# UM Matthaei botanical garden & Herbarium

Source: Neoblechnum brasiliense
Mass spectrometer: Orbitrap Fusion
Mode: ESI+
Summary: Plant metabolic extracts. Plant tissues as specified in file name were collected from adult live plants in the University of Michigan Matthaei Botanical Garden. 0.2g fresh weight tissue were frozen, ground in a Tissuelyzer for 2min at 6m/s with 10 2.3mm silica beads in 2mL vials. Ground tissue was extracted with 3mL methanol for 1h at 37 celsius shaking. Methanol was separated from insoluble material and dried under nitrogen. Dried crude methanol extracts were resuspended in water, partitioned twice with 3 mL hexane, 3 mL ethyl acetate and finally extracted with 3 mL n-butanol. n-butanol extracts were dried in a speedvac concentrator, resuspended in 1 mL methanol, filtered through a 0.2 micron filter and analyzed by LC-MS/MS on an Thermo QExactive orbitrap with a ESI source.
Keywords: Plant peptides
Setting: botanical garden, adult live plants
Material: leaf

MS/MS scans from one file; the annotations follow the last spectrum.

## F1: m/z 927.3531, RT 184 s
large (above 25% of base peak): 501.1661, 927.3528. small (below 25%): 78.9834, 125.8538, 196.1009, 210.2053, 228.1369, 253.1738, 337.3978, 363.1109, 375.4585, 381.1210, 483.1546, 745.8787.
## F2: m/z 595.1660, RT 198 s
large (above 25% of base peak): 325.0703 [C18H13O6+], 337.0705 [C19H13O6+], 355.0808 [C19H15O7+], 379.0806, 391.0799, 409.0921, 421.0908, 427.1006 [C22H19O9+], 439.1028, 457.1128 [C23H21O10+], 481.1152 [C25H21O10+], 541.1310, 559.1435 [C27H27O13+ loss of 2 H2O]. small (below 25%): 307.0606 [C18H11O5+], 349.0705, 361.0705, 403.0816, 433.1065, 475.1170, 499.1227 [C25H23O11+ loss of C2H8O4], 511.1262, 523.1227 [C27H23O11+ loss of H8O4].
## F3: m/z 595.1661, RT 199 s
large (above 25% of base peak): 295.0607 [C17H11O5+], 325.0711 [C18H13O6+], 337.0703 [C19H13O6+], 349.0707, 355.0799 [C19H15O7+], 379.0803, 391.0823, 403.0810, 409.0919, 421.0916, 427.1030 [C22H19O9+], 439.1030, 457.1125 [C23H21O10+], 481.1117 [C25H21O10+], 523.1215 [C27H23O11+ loss of H8O4], 541.1395, 559.1440 [C27H27O13+ loss of 2 H2O]. small (below 25%): 307.0599 [C18H11O5+], 433.1085, 499.1212 [C25H23O11+ loss of C2H8O4], 505.1110 [C27H21O10+ loss of H10O5], 511.1254 [C26H23O11+ loss of CH8O4].
## F4: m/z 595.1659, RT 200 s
large (above 25% of base peak): 295.0598 [C17H11O5+], 325.0706 [C18H13O6+], 337.0709 [C19H13O6+], 355.0804 [C19H15O7+], 379.0818, 391.0831, 403.0818, 409.0921, 421.0911, 427.1023 [C22H19O9+], 439.1018, 457.1123 [C23H21O10+], 481.1121 [C25H21O10+], 511.1226 [C26H23O11+ loss of CH8O4], 523.1226 [C27H23O11+ loss of H8O4], 541.1307, 559.1471 [C27H27O13+ loss of 2 H2O]. small (below 25%): 307.0590 [C18H11O5+], 349.0710, 433.1083, 463.1025 [C25H19O9+], 475.1184.
## F5: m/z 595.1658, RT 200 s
large (above 25% of base peak): 325.0701 [C18H13O6+], 337.0706 [C19H13O6+], 349.0693, 355.0799 [C19H15O7+], 379.0804, 391.0821, 403.0797, 409.0915, 421.0923, 427.1023 [C22H19O9+], 439.1023, 457.1131 [C23H21O10+], 481.1126 [C25H21O10+], 523.1196, 541.1330 [C27H25O12+ loss of 3 H2O]. small (below 25%): 307.0601 [C18H11O5+], 361.0698, 433.1077, 475.1197, 499.1228 [C25H23O11+ loss of C2H8O4], 511.1253 [C26H23O11+ loss of CH8O4], 559.1440 [C27H27O13+ loss of 2 H2O].
## F6: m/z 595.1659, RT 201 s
large (above 25% of base peak): 325.0703 [C18H13O6+], 337.0697 [C19H13O6+], 355.0817 [C19H15O7+], 379.0805, 391.0812, 403.0798, 409.0919, 421.0919, 427.1024 [C22H19O9+], 439.1017, 457.1128 [C23H21O10+], 481.1094, 523.1234 [C27H23O11+ loss of H8O4], 541.1348 [C27H25O12+ loss of 3 H2O]. small (below 25%): 295.0599 [C17H11O5+], 307.0588 [C18H11O5+], 349.0698, 433.1082, 475.1222, 499.1233 [C25H23O11+ loss of C2H8O4], 511.1224 [C26H23O11+ loss of CH8O4], 559.1434 [C27H27O13+ loss of 2 H2O].
## F7: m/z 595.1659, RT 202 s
large (above 25% of base peak): 325.0704 [C18H13O6+], 337.0712 [C19H13O6+], 355.0813 [C19H15O7+], 379.0811, 391.0805, 403.0811, 409.0917, 421.0910, 427.1027 [C22H19O9+], 439.1020, 457.1122 [C23H21O10+], 481.1110 [C25H21O10+], 523.1246 [C27H23O11+ loss of H8O4], 541.1335 [C27H25O12+ loss of 3 H2O]. small (below 25%): 295.0590 [C17H11O5+], 307.0589 [C18H11O5+], 349.0709, 475.1190, 499.1254 [C25H23O11+ loss of C2H8O4], 505.1125 [C27H21O10+ loss of H10O5], 511.1237 [C26H23O11+ loss of CH8O4], 559.1458 [C27H27O13+ loss of 2 H2O].
## F8: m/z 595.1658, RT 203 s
large (above 25% of base peak): 325.0703 [C18H13O6+], 337.0703 [C19H13O6+], 355.0800 [C19H15O7+], 379.0810, 391.0798, 403.0807, 409.0911, 421.0917, 427.1029 [C22H19O9+], 439.1018, 457.1128 [C23H21O10+], 481.1125 [C25H21O10+], 523.1231 [C27H23O11+ loss of H8O4], 541.1337 [C27H25O12+ loss of 3 H2O]. small (below 25%): 295.0603 [C17H11O5+], 307.0604 [C18H11O5+], 349.0692, 475.1219, 499.1224 [C25H23O11+ loss of C2H8O4], 505.1108 [C27H21O10+ loss of H10O5], 511.1220 [C26H23O11+ loss of CH8O4], 559.1410.
## F9: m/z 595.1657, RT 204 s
large (above 25% of base peak): 325.0704 [C18H13O6+], 337.0702 [C19H13O6+], 349.0712, 355.0806 [C19H15O7+], 379.0810, 391.0803, 403.0812, 409.0911, 421.0918, 427.1025 [C22H19O9+], 439.1030, 457.1129 [C23H21O10+], 481.1131 [C25H21O10+], 523.1238 [C27H23O11+ loss of H8O4], 541.1345 [C27H25O12+ loss of 3 H2O]. small (below 25%): 295.0601 [C17H11O5+], 307.0602 [C18H11O5+], 475.1238, 499.1222 [C25H23O11+ loss of C2H8O4], 505.1110 [C27H21O10+ loss of H10O5], 511.1242 [C26H23O11+ loss of CH8O4], 559.1427 [C27H27O13+ loss of 2 H2O].
## F10: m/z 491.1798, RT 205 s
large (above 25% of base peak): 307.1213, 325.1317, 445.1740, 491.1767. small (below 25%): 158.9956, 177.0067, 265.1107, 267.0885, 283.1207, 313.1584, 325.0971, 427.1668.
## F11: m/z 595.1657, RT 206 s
large (above 25% of base peak): 307.0592 [C18H11O5+], 325.0703 [C18H13O6+], 337.0699 [C19H13O6+], 355.0808 [C19H15O7+], 379.0809, 391.0806, 403.0807, 409.0914, 421.0917, 427.1021 [C22H19O9+], 439.1021, 457.1126 [C23H21O10+], 481.1124 [C25H21O10+], 523.1235 [C27H23O11+ loss of H8O4], 541.1354 [C27H25O12+ loss of 3 H2O]. small (below 25%): 295.0602 [C17H11O5+], 349.0702, 463.1015 [C25H19O9+], 475.1212 [C23H23O11+], 499.1217 [C25H23O11+ loss of C2H8O4], 511.1212 [C26H23O11+ loss of CH8O4], 559.1456 [C27H27O13+ loss of 2 H2O].
## F12: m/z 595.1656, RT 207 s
large (above 25% of base peak): 325.0701 [C18H13O6+], 337.0702 [C19H13O6+], 355.0805 [C19H15O7+], 379.0809, 391.0817, 403.0815, 409.0916, 421.0912, 427.1025 [C22H19O9+], 439.1021, 457.1129 [C23H21O10+], 481.1122 [C25H21O10+], 523.1233 [C27H23O11+ loss of H8O4], 541.1339 [C27H25O12+ loss of 3 H2O]. small (below 25%): 295.0600 [C17H11O5+], 307.0596 [C18H11O5+], 349.0697, 463.1028 [C25H19O9+], 475.1224, 499.1232 [C25H23O11+ loss of C2H8O4], 511.1214 [C26H23O11+ loss of CH8O4], 559.1441 [C27H27O13+ loss of 2 H2O].
## F13: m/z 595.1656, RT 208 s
large (above 25% of base peak): 325.0702 [C18H13O6+], 337.0701 [C19H13O6+], 355.0806 [C19H15O7+], 379.0810, 391.0813, 403.0809, 409.0915, 421.0918, 427.1021 [C22H19O9+], 439.1026, 457.1126 [C23H21O10+], 481.1123 [C25H21O10+], 523.1231 [C27H23O11+ loss of H8O4], 541.1343 [C27H25O12+ loss of 3 H2O]. small (below 25%): 295.0598 [C17H11O5+], 307.0600 [C18H11O5+], 349.0706, 475.1228, 499.1232 [C25H23O11+ loss of C2H8O4], 505.1111 [C27H21O10+ loss of H10O5], 511.1222 [C26H23O11+ loss of CH8O4], 559.1441 [C27H27O13+ loss of 2 H2O].
## F14: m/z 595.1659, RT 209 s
large (above 25% of base peak): 325.0704 [C18H13O6+], 337.0703 [C19H13O6+], 349.0705, 355.0810 [C19H15O7+], 379.0810, 391.0810, 403.0805, 409.0913, 421.0916, 427.1023 [C22H19O9+], 439.1024, 457.1126 [C23H21O10+], 481.1127 [C25H21O10+], 523.1234 [C27H23O11+ loss of H8O4], 541.1337 [C27H25O12+ loss of 3 H2O]. small (below 25%): 295.0588 [C17H11O5+], 307.0602 [C18H11O5+], 361.0700, 475.1233, 499.1226 [C25H23O11+ loss of C2H8O4], 511.1212 [C26H23O11+ loss of CH8O4], 559.1448 [C27H27O13+ loss of 2 H2O].
## F15: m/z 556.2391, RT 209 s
large (above 25% of base peak): 137.0598 [C8H9O2+], 163.0751 [C10H11O2+], 175.0754 [C11H11O2+], 187.0753 [C12H11O2+], 189.0908 [C12H13O2+], 311.1283, 323.1266, 341.1383. small (below 25%): 131.0493, 151.0751, 153.0542 [C8H9O3+], 157.0649 [C11H9O+], 161.0598, 179.0705, 205.0862 [C12H13O3+], 207.1022 [C12H15O3+], 217.0859 [C13H13O3+], 271.0950 [C16H15O4+], 279.1019 [C18H15O3+], 291.1011 [C19H15O3+], 329.1387, 383.7783.
## F16: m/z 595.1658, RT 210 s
large (above 25% of base peak): 325.0703 [C18H13O6+], 337.0702 [C19H13O6+], 355.0809 [C19H15O7+], 379.0809, 391.0805, 403.0804, 409.0914, 421.0918, 427.1022 [C22H19O9+], 439.1022, 457.1128 [C23H21O10+], 481.1123 [C25H21O10+], 523.1221 [C27H23O11+ loss of H8O4], 541.1337 [C27H25O12+ loss of 3 H2O]. small (below 25%): 295.0592 [C17H11O5+], 307.0601 [C18H11O5+], 349.0704, 463.1030 [C25H19O9+], 475.1212, 499.1241 [C25H23O11+ loss of C2H8O4], 511.1241 [C26H23O11+ loss of CH8O4], 559.1445 [C27H27O13+ loss of 2 H2O].
## F17: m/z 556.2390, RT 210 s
large (above 25% of base peak): 137.0597 [C8H9O2+], 175.0755 [C11H11O2+], 187.0752 [C12H11O2+], 189.0909 [C12H13O2+], 311.1277, 323.1266, 341.1377. small (below 25%): 131.0490, 151.0752, 153.0544 [C8H9O3+], 157.0648 [C11H9O+], 161.0595, 162.0677, 163.0749 [C10H11O2+], 179.0704, 205.0854 [C12H13O3+], 217.0859 [C13H13O3+], 235.0958, 241.9452, 271.0969 [C16H15O4+], 291.1017 [C19H15O3+], 295.0323.
## F18: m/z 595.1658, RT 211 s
large (above 25% of base peak): 307.0602 [C18H11O5+], 325.0705 [C18H13O6+], 337.0708 [C19H13O6+], 355.0810 [C19H15O7+], 379.0811, 391.0803, 403.0798, 409.0912, 421.0917, 427.1021 [C22H19O9+], 439.1021, 457.1126 [C23H21O10+], 481.1129 [C25H21O10+], 523.1234 [C27H23O11+ loss of H8O4], 541.1341 [C27H25O12+ loss of 3 H2O]. small (below 25%): 295.0603 [C17H11O5+], 349.0703, 475.1228, 499.1230 [C25H23O11+ loss of C2H8O4], 505.1104 [C27H21O10+ loss of H10O5], 511.1232 [C26H23O11+ loss of CH8O4], 559.1431 [C27H27O13+ loss of 2 H2O].
## F19: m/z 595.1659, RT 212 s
large (above 25% of base peak): 325.0702 [C18H13O6+], 337.0701 [C19H13O6+], 349.0704, 355.0807 [C19H15O7+], 379.0811, 391.0804, 403.0804, 409.0914, 421.0911, 427.1027 [C22H19O9+], 439.1019, 457.1129 [C23H21O10+], 481.1125 [C25H21O10+], 523.1235 [C27H23O11+ loss of H8O4], 541.1326 [C27H25O12+ loss of 3 H2O]. small (below 25%): 295.0598 [C17H11O5+], 307.0594 [C18H11O5+], 361.0692, 475.1223, 499.1225 [C25H23O11+ loss of C2H8O4], 511.1239 [C26H23O11+ loss of CH8O4], 559.1469 [C27H27O13+ loss of 2 H2O].
## F20: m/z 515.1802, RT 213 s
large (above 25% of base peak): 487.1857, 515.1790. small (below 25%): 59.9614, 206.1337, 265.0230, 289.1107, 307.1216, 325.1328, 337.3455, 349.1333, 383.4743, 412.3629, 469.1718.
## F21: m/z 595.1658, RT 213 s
large (above 25% of base peak): 307.0597 [C18H11O5+], 325.0706 [C18H13O6+], 337.0704 [C19H13O6+], 349.0705, 355.0807 [C19H15O7+], 379.0810, 391.0810, 403.0809, 409.0916, 421.0919, 427.1020 [C22H19O9+], 439.1022, 457.1127 [C23H21O10+], 481.1125 [C25H21O10+], 511.1227 [C26H23O11+ loss of CH8O4], 523.1238 [C27H23O11+ loss of H8O4], 541.1339 [C27H25O12+ loss of 3 H2O]. small (below 25%): 295.0593 [C17H11O5+], 361.0708, 475.1223, 499.1223 [C25H23O11+ loss of C2H8O4], 559.1450 [C27H27O13+ loss of 2 H2O].
## F22: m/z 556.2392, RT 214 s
large (above 25% of base peak): 137.0597 [C8H9O2+], 175.0751 [C11H11O2+], 187.0755 [C12H11O2+], 189.0910 [C12H13O2+], 311.1266, 323.1279, 341.1388. small (below 25%): 131.0497, 153.0556, 157.0652 [C11H9O+], 161.0603, 163.0753 [C10H11O2+], 179.0707, 200.8735, 205.0872, 207.1028, 217.0863 [C13H13O3+], 235.0979, 291.1009 [C19H15O3+], 334.0974, 397.4062, 515.1841.
## F23: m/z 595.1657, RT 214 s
large (above 25% of base peak): 325.0703 [C18H13O6+], 337.0702 [C19H13O6+], 349.0699, 355.0807 [C19H15O7+], 379.0809, 391.0813, 403.0805, 409.0911, 421.0913, 427.1020 [C22H19O9+], 439.1018, 457.1129 [C23H21O10+], 481.1134 [C25H21O10+], 523.1232 [C27H23O11+ loss of H8O4], 541.1328 [C27H25O12+ loss of 3 H2O]. small (below 25%): 295.0602 [C17H11O5+], 307.0602 [C18H11O5+], 463.1009 [C25H19O9+], 475.1239, 499.1257 [C25H23O11+ loss of C2H8O4], 511.1246 [C26H23O11+ loss of CH8O4], 559.1465 [C27H27O13+ loss of 2 H2O].
## F24: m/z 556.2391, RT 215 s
large (above 25% of base peak): 137.0596 [C8H9O2+], 175.0753 [C11H11O2+], 187.0755 [C12H11O2+], 189.0909 [C12H13O2+], 311.1277, 323.1275, 341.1383. small (below 25%): 131.0492, 153.0547 [C8H9O3+], 157.0647 [C11H9O+], 161.0593, 163.0751 [C10H11O2+], 179.0699, 205.0860 [C12H13O3+], 207.1015 [C12H15O3+], 217.0860 [C13H13O3+], 235.0963, 270.0890, 271.0959 [C16H15O4+], 279.1013 [C18H15O3+], 291.1017 [C19H15O3+], 329.1379.
## F25: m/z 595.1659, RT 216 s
large (above 25% of base peak): 271.0602, 325.0701 [C18H13O6+], 337.0709 [C19H13O6+], 349.0714, 355.0815 [C19H15O7+], 379.0814, 391.0809, 403.0802, 409.0910, 421.0910, 427.1024 [C22H19O9+], 439.1027, 457.1130 [C23H21O10+], 481.1130 [C25H21O10+], 523.1247 [C27H23O11+ loss of H8O4], 541.1335 [C27H25O12+ loss of 3 H2O]. small (below 25%): 295.0594 [C17H11O5+], 307.0600 [C18H11O5+], 475.1223, 499.1229 [C25H23O11+ loss of C2H8O4], 511.1243 [C26H23O11+ loss of CH8O4], 559.1422 [C27H27O13+ loss of 2 H2O].

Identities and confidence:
F1 (927.3531): No annotation.
F2 (595.1660): Neutral formula C27H30O15 ([M+H]+); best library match Vicenin 2, SMILES O=c1cc(-c2ccc(O)cc2)oc2c(C3OC(CO)C(O)C(O)C3O)c(O)c(C3OC(CO)C(O)C(O)C3O)c(O)c12. Ambiguous: 5,7-dihydroxy-3-(4-hydroxyphenyl)-6,8-bis[3,4,5-trihydroxy-6-(hydroxymethyl)oxan-2-yl]chromen-4-one (O=c1c(-c2ccc(O)cc2)coc2c(C3OC(CO)C(O)C(O)C3O)c(O)c(C3OC(CO)C(O)C(O)C3O)c(O)c12) fits too. Belongs to Phenylpropanoids and polyketides / Flavonoids.
F3 (595.1661): [M+H]+ of Vicenin 2 (C27H30O15); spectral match. C1(O)C(O)C(CO)OC(c2c(O)c(C3OC(CO)C(O)C(O)C3O)c3oc(-c4ccc(O)cc4)cc(=O)c3c2O)C1O. Class: Phenylpropanoids and polyketides / Flavonoids.
F4 (595.1659): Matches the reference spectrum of Vicenin 2. Formula C27H30O15, ion [M+H]+, structure O1C(CO)C(O)C(O)C(O)C1c1c(O)c(C2OC(CO)C(O)C(O)C2O)c(O)c2c(=O)cc(-c3ccc(O)cc3)oc12. Belongs to Flavonoids.
F5 (595.1658): C27H30O15, seen as [M+H]+. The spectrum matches Vicenin 2, O=c1cc(-c2ccc(O)cc2)oc2c(C3OC(CO)C(O)C(O)C3O)c(O)c(C3OC(CO)C(O)C(O)C3O)c(O)c12 (MSI level 2).
F6 (595.1659): [M+H]+ of Vicenin 2 (C27H30O15); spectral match. O=c1cc(-c2ccc(O)cc2)oc2c(C3OC(CO)C(O)C(O)C3O)c(O)c(C3OC(CO)C(O)C(O)C3O)c(O)c12
F7 (595.1659): Putatively Vicenin 2 (C27H30O15, [M+H]+): OC1C(CO)OC(c2c(O)c(C3OC(CO)C(O)C(O)C3O)c3oc(-c4ccc(O)cc4)cc(=O)c3c2O)C(O)C1O. Compound class: Phenylpropanoids and polyketides / Flavonoids.
F8 (595.1658): Neutral formula C27H30O15 ([M+H]+); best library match Vicenin 2, SMILES O=c1cc(-c2ccc(O)cc2)oc2c(C3OC(CO)C(O)C(O)C3O)c(O)c(C3OC(CO)C(O)C(O)C3O)c(O)c12.
F9 (595.1657): Neutral formula C27H30O15 ([M+H]+); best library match Vicenin 2, SMILES O=c1cc(-c2ccc(O)cc2)oc2c(C3OC(CO)C(O)C(O)C3O)c(O)c(C3OC(CO)C(O)C(O)C3O)c(O)c12. Compound class: Phenylpropanoids and polyketides / Flavonoids.
F10 (491.1798): Not annotated.
F11 (595.1657): [M+H]+, C27H30O15, O=c1cc(-c2ccc(O)cc2)oc2c(C3OC(CO)C(O)C(O)C3O)c(O)c(C3OC(CO)C(O)C(O)C3O)c(O)c12, Vicenin 2 [level 2]
F12 (595.1656): [M+H]+ of Vicenin 2 (C27H30O15); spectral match. O=c1cc(-c2ccc(O)cc2)oc2c(C3OC(CO)C(O)C(O)C3O)c(O)c(C3OC(CO)C(O)C(O)C3O)c(O)c12
F13 (595.1656): Level 2: Vicenin 2 | C27H30O15 | [M+H]+ | O=c1cc(-c2ccc(O)cc2)oc2c(C3OC(CO)C(O)C(O)C3O)c(O)c(C3OC(CO)C(O)C(O)C3O)c(O)c12
F14 (595.1659): Level 2: Vicenin 2 | C27H30O15 | [M+H]+ | O=c1cc(-c2ccc(O)cc2)oc2c(C3OC(CO)C(O)C(O)C3O)c(O)c(C3OC(CO)C(O)C(O)C3O)c(O)c12
F15 (556.2391): C26H34O12, [M+NH4]+, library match (level 2). SMILES COc1cc(C(O)C2COC(c3ccc(OC4OC(CO)C(O)C(O)C4O)c(OC)c3)C2CO)ccc1O A positional isomer or stereoisomer could give the same spectrum. Class: Lignans, neolignans and related compounds > Lignan glycosides.
F16 (595.1658): C27H30O15, seen as [M+H]+. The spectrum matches Vicenin 2, O=c1cc(-c2ccc(O)cc2)oc2c(C3OC(CO)C(O)C(O)C3O)c(O)c(C3OC(CO)C(O)C(O)C3O)c(O)c12 (MSI level 2).
F17 (556.2390): Level 2: C26H34O12 | [M+NH4]+ | O1C(CO)C(O)C(O)C(O)C1Oc1ccc(C2OCC(C(O)c3ccc(O)c(OC)c3)C2CO)cc1OC A positional isomer or stereoisomer could give the same spectrum. (Lignans, neolignans and related compounds / Lignan glycosides)
F18 (595.1658): C27H30O15, seen as [M+H]+. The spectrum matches Vicenin 2, Oc1c(C2OC(CO)C(O)C(O)C2O)c(O)c(C2OC(CO)C(O)C(O)C2O)c2oc(-c3ccc(O)cc3)cc(=O)c12 (MSI level 2). (Flavonoids)
F19 (595.1659): C27H30O15, seen as [M+H]+. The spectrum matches Vicenin 2, c1cc(-c2cc(=O)c3c(O)c(C4OC(CO)C(O)C(O)C4O)c(O)c(C4OC(CO)C(O)C(O)C4O)c3o2)ccc1O (MSI level 2).
F20 (515.1802): Not annotated.
F21 (595.1658): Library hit: Vicenin 2; C27H30O15; [M+H]+; O=c1cc(-c2ccc(O)cc2)oc2c(C3OC(CO)C(O)C(O)C3O)c(O)c(C3OC(CO)C(O)C(O)C3O)c(O)c12. Belongs to Phenylpropanoids and polyketides / Flavonoids.
F22 (556.2392): [M+NH4]+ of C26H34O12; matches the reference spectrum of COc1cc(C(O)C2COC(c3ccc(OC4OC(CO)C(O)C(O)C4O)c(OC)c3)C2CO)ccc1O. No standard was run, so an isomer is possible.
F23 (595.1657): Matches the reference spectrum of Vicenin 2. Formula C27H30O15, ion [M+H]+, structure O=c1cc(-c2ccc(O)cc2)oc2c(C3OC(CO)C(O)C(O)C3O)c(O)c(C3OC(CO)C(O)C(O)C3O)c(O)c12.
F24 (556.2391): [M+NH4]+ of C26H34O12; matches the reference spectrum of COc1cc(C(O)C2COC(c3ccc(OC4OC(CO)C(O)C(O)C4O)c(OC)c3)C2CO)ccc1O. Regioisomers cannot be ruled out by MS2. Belongs to Lignans, neolignans and related compounds > Lignan glycosides.
F25 (595.1659): Neutral formula C27H30O15 ([M+H]+); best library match Vicenin 2, SMILES O=c1cc(-c2ccc(O)cc2)oc2c(C3OC(CO)C(O)C(O)C3O)c(O)c(C3OC(CO)C(O)C(O)C3O)c(O)c12. (Flavonoids)
